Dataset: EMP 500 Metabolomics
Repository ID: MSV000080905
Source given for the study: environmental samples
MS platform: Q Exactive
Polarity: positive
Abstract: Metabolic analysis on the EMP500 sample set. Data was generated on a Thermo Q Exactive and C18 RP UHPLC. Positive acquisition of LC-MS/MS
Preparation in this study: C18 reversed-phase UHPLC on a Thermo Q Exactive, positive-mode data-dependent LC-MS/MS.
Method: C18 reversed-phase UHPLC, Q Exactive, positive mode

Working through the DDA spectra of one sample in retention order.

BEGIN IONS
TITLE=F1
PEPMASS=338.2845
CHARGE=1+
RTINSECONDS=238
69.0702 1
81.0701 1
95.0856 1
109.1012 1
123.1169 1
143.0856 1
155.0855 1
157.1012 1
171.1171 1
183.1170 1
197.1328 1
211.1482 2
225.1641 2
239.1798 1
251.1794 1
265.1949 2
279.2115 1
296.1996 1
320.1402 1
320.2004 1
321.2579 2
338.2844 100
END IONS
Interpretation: Ion formula C24H36N+; adduct and structure open. Confidence 0.97.
Peak formulas, by exact mass: 69.0702 = C5H9+; 81.0701 = C6H9+; 95.0856 = C7H11+; 109.1012 = C8H13+; 123.1169 = C9H15+; 143.0856 = C11H11+; 155.0855 = C12H11+; 157.1012 = C12H13+; 171.1171 = C13H15+; 183.1170 = C14H15+; 197.1328 = C15H17+; 211.1482 = C16H19+; 225.1641 = C17H21+; 239.1798 = C18H23+; 251.1794 = C19H23+; 265.1949 = C20H25+; 279.2115 = C21H27+; 321.2579 = C24H33+; 338.2844 = C24H36N+ (precursor)

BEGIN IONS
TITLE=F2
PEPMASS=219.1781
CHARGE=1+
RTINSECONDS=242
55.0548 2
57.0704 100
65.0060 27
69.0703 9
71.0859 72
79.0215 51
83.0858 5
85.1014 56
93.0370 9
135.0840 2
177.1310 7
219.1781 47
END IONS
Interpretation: C12H27OS+; most likely C12H26OS as [M+H]+. No structure assigned. Confidence 0.98.
Peak formulas, by exact mass: 57.0704 = C4H9+; 65.0060 = CH5OS+; 69.0703 = C5H9+; 71.0859 = C5H11+; 79.0215 = C2H7OS+; 83.0858 = C6H11+; 85.1014 = C6H13+; 93.0370 = C3H9OS+; 177.1310 = C9H21OS+; 219.1781 = C12H27OS+ (precursor)

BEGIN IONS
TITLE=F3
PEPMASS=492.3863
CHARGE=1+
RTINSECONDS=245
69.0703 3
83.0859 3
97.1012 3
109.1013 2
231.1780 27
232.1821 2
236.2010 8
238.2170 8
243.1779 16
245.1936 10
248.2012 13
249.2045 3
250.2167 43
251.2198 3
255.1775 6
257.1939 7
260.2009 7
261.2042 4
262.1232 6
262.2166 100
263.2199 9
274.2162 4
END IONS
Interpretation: Unknown.
